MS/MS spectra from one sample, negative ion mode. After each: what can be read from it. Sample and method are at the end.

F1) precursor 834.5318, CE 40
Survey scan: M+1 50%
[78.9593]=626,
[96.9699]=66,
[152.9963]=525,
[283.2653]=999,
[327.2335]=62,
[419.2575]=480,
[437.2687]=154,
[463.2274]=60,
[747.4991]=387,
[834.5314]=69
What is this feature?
PS 18:0_22:6, C46H78NO10P, [M-H]-; phosphatidylserine by its class-specific fragments. Eluted at 16.5 min.
Peak assignments: m/z 78.9593 O3P-; m/z 96.9699 H2O4P-; m/z 152.9963 C3H6O5P-; m/z 283.2653 C18H35O2-; m/z 327.2335 C22H31O2-; m/z 419.2575 C21H40O6P-; m/z 437.2687 C21H42O7P-; m/z 463.2274 C25H36O6P-; m/z 747.4991 C43H72O8P-; m/z 834.5314 C46H77NO10P- (precursor)

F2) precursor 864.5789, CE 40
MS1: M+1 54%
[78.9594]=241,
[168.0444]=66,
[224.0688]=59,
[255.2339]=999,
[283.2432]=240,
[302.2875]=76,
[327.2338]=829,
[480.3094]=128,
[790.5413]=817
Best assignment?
Level 3: PC 16:0_22:6 | C46H80NO8P | [M+CH3COO]-. Eluted at 16.6 min.
Peak assignments: m/z 78.9594 O3P-; m/z 168.0444 C4H11NO4P-; m/z 255.2339 C16H31O2-; m/z 283.2432 C21H31-; m/z 327.2338 C22H31O2-; m/z 480.3094 C27H44O7-•; m/z 790.5413 C45H77NO8P-

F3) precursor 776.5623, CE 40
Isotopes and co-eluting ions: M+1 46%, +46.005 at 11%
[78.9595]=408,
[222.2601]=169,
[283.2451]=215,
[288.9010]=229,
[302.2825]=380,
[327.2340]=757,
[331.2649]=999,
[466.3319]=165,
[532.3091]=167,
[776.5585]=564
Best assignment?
Ion C45H79NO7P-, likely [M-H]- of C45H80NO7P; structure open. Likely class: Glycerophospholipids. (p = 0.92). Eluted at 16.5 min.
Peak assignments: m/z 78.9595 O3P-; m/z 327.2340 C22H31O2-; m/z 331.2649 C22H35O2-; m/z 466.3319 C23H49NO6P-; m/z 776.5585 C45H79NO7P- (precursor)

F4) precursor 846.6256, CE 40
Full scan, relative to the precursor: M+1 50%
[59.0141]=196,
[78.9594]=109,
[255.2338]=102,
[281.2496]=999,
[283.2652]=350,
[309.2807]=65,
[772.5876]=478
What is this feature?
Fragments are those of a phosphatidylcholine. Mass fits PC 18:0_18:1, C44H86NO8P, as [M+CH3COO]-. Eluted at 16.2 min.
Peak assignments: m/z 59.0141 C2H3O2-; m/z 78.9594 O3P-; m/z 255.2338 C16H31O2-; m/z 281.2496 C18H33O2-; m/z 283.2652 C18H35O2-; m/z 309.2807 C20H37O2-; m/z 772.5876 C43H83NO8P-

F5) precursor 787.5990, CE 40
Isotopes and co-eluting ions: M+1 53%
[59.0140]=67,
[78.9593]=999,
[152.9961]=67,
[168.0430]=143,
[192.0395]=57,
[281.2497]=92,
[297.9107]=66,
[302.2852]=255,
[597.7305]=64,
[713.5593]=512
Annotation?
[M+CH3COO]- of SM 36:2;O2, C41H81N2O6P. (p = 0.96). Eluted at 16.7 min.
Peak assignments: m/z 59.0140 C2H3O2-; m/z 78.9593 O3P-; m/z 152.9961 C3H6O5P-; m/z 168.0430 C4H11NO4P-; m/z 281.2497 C18H33O2-

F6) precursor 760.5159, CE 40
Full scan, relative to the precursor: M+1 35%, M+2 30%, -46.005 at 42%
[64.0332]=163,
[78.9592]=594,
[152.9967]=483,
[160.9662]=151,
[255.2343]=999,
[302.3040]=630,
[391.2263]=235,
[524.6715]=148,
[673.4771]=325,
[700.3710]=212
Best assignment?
Composition C40H75NO10P-; not identified further. Likely class: Glycerophospholipids. (p = 1.00). Eluted at 16.5 min.
Peak assignments: m/z 78.9592 O3P-; m/z 152.9967 C3H6O5P-; m/z 255.2343 C16H31O2-; m/z 391.2263 C19H36O6P-

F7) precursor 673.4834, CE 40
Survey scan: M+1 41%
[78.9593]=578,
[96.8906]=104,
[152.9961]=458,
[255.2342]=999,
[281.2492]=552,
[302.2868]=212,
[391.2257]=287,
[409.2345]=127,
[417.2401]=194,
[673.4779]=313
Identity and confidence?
Fragments are those of a phosphatidic acid. Mass fits PA 16:0_18:1, C37H71O8P, as [M-H]-. Double-bond positions are not determined. Eluted at 16.4 min.
Peak assignments: m/z 78.9593 O3P-; m/z 152.9961 C3H6O5P-; m/z 255.2342 C16H31O2-; m/z 281.2492 C18H33O2-; m/z 391.2257 C19H36O6P-; m/z 673.4779 C37H70O8P- (precursor)

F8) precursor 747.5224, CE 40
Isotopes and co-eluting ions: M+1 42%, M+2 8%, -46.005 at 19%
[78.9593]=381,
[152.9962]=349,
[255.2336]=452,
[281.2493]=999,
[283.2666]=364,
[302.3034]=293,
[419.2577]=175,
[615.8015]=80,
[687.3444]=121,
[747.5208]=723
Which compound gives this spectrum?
PG 16:0_18:1, C40H77O10P, [M-H]-; phosphatidylglycerol (or its isomer BMP) by its class-specific fragments. Eluted at 16.5 min.
Peak assignments: m/z 78.9593 O3P-; m/z 152.9962 C3H6O5P-; m/z 255.2336 C16H31O2-; m/z 281.2493 C18H33O2-; m/z 419.2577 C21H40O6P-; m/z 747.5208 C40H76O10P- (precursor)

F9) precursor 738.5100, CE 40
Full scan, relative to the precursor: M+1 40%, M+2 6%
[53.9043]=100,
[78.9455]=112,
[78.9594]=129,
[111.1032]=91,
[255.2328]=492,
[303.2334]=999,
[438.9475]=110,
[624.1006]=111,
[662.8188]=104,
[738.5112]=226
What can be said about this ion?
[M-H]- of PE 36:4, C41H74NO8P. (p = 0.90). Eluted at 16.3 min.
Peak assignments: m/z 78.9594 O3P-; m/z 255.2328 C16H31O2-; m/z 303.2334 C20H31O2-; m/z 738.5112 C41H73NO8P- (precursor)

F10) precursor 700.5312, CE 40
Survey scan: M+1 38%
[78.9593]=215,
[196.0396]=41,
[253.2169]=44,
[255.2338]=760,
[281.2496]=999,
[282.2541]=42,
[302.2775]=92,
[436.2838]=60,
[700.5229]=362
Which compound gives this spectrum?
Ion C39H75NO7P-, likely [M-H]- of C39H76NO7P; structure open. Likely class: Glycerophospholipids. (p = 0.98). Eluted at 16.3 min.
Peak assignments: m/z 78.9593 O3P-; m/z 196.0396 C5H11NO5P-; m/z 255.2338 C16H31O2-; m/z 281.2496 C18H33O2-; m/z 436.2838 C21H43NO6P-; m/z 700.5229 C39H75NO7P- (precursor)

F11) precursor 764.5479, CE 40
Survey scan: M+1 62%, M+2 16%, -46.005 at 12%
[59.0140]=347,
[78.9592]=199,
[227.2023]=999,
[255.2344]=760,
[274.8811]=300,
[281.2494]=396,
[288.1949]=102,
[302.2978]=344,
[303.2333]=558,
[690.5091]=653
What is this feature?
phosphatidylcholine; PC 14:0_16:0; C38H76NO8P; [M+CH3COO]-. Eluted at 16.5 min.
Peak assignments: m/z 59.0140 C2H3O2-; m/z 78.9592 O3P-; m/z 227.2023 C14H27O2-; m/z 255.2344 C16H31O2-; m/z 281.2494 C18H33O2-; m/z 303.2333 C20H31O2-; m/z 690.5091 C37H73NO8P-

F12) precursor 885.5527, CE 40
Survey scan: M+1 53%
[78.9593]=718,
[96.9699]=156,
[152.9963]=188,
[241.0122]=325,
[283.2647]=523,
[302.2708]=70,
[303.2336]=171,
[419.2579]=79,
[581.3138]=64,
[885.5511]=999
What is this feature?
Fragments are those of a phosphatidylinositol. Mass fits PI 18:0_20:4, C47H83O13P, as [M-H]-. Eluted at 16.5 min.
Peak assignments: m/z 78.9593 O3P-; m/z 96.9699 H2O4P-; m/z 152.9963 C3H6O5P-; m/z 241.0122 C6H10O8P-; m/z 283.2647 C18H35O2-; m/z 303.2336 C20H31O2-; m/z 419.2579 C21H40O6P-; m/z 885.5511 C47H82O13P- (precursor)

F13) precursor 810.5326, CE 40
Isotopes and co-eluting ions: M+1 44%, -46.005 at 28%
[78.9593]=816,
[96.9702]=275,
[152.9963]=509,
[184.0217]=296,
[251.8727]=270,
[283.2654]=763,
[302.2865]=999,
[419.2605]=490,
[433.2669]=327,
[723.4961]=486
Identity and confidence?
Composition C44H77NO10P-; not identified further. Likely class: Glycerophospholipids. (p = 0.97). Eluted at 16.7 min.
Peak assignments: m/z 78.9593 O3P-; m/z 96.9702 H2O4P-; m/z 152.9963 C3H6O5P-; m/z 283.2654 C18H35O2-; m/z 302.2865 C21H36N-; m/z 419.2605 C28H35O3-

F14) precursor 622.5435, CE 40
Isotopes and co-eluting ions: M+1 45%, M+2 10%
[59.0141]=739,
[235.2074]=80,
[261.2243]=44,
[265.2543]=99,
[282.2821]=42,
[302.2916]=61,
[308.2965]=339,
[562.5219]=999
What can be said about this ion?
Composition C38H72NO5-; not identified further. (p = 1.00). Eluted at 16.4 min.
Peak assignments: m/z 59.0141 C2H3O2-; m/z 235.2074 C16H27O-; m/z 265.2543 C18H33O-; m/z 282.2821 C18H36NO-; m/z 308.2965 C20H38NO-; m/z 562.5219 C36H68NO3-

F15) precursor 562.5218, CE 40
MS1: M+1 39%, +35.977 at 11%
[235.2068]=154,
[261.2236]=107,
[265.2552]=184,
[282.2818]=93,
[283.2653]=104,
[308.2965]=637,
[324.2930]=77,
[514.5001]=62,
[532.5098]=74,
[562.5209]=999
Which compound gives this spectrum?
Composition C36H68NO3-; not identified further. (p = 1.00). Eluted at 16.4 min.
Peak assignments: m/z 235.2068 C16H27O-; m/z 261.2236 C18H29O-; m/z 265.2552 C18H33O-; m/z 282.2818 C18H36NO-; m/z 283.2653 C18H35O2-; m/z 308.2965 C20H38NO-; m/z 514.5001 C35H64NO-; m/z 562.5209 C36H68NO3- (precursor)

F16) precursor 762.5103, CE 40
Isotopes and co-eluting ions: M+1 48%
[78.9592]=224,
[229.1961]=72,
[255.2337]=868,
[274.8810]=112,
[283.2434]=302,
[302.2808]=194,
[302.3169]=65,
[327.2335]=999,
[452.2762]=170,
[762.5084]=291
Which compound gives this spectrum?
Lipid: PE 16:0_22:6 (C43H74NO8P, [M-H]-). Eluted at 16.2 min.
Peak assignments: m/z 78.9592 O3P-; m/z 229.1961 C17H25-; m/z 255.2337 C16H31O2-; m/z 283.2434 C21H31-; m/z 327.2335 C22H31O2-; m/z 762.5084 C43H73NO8P- (precursor)

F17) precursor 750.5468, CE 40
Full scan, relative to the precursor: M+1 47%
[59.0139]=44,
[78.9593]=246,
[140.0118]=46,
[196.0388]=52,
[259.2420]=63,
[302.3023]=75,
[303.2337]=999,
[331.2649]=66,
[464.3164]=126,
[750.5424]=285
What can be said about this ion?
Ion C43H77NO7P-, likely [M-H]- of C43H78NO7P; structure open. Likely class: Glycerophospholipids. (p = 0.96). Eluted at 16.5 min.
Peak assignments: m/z 59.0139 C2H3O2-; m/z 78.9593 O3P-; m/z 140.0118 C2H7NO4P-; m/z 196.0388 C5H11NO5P-; m/z 303.2337 C20H31O2-; m/z 331.2649 C22H35O2-; m/z 464.3164 C23H47NO6P-; m/z 750.5424 C43H77NO7P- (precursor)

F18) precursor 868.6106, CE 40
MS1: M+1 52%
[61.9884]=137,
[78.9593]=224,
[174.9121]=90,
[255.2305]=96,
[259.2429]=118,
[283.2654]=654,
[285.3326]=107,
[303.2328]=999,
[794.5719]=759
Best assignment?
PC 18:0_20:4, C46H84NO8P, [M+CH3COO]-; phosphatidylcholine by its class-specific fragments. Eluted at 16.5 min.
Peak assignments: m/z 78.9593 O3P-; m/z 283.2654 C18H35O2-; m/z 794.5719 C45H81NO8P-

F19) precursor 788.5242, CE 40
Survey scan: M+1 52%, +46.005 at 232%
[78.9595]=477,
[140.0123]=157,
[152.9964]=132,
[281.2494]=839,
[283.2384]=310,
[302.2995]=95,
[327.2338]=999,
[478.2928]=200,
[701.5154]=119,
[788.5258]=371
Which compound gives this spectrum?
Head-group and chain ions give phosphatidylethanolamine: PE 18:1_22:6, C45H76NO8P, [M-H]-. Eluted at 16.3 min.
Peak assignments: m/z 78.9595 O3P-; m/z 140.0123 C2H7NO4P-; m/z 152.9964 C3H6O5P-; m/z 281.2494 C18H33O2-; m/z 327.2338 C22H31O2-; m/z 788.5258 C45H75NO8P- (precursor)

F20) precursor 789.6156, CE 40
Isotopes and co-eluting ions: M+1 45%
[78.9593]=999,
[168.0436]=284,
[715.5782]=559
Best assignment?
[M+CH3COO]- of SM 36:1;O2, C41H83N2O6P. (p = 0.99). Eluted at 16.0 min.
Peak assignments: m/z 78.9593 O3P-; m/z 168.0436 C4H11NO4P-; m/z 715.5782 C40H80N2O6P-

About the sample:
Sample origin: Mus musculus
Instrument: Thermo Q Exactive HF hybrid Orbitrap
Study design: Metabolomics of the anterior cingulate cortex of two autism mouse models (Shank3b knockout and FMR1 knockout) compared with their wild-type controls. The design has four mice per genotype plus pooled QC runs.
Material: anterior cingulate cortex
Genotype: Shank3b knockout
This injection: treatment: KO
Title: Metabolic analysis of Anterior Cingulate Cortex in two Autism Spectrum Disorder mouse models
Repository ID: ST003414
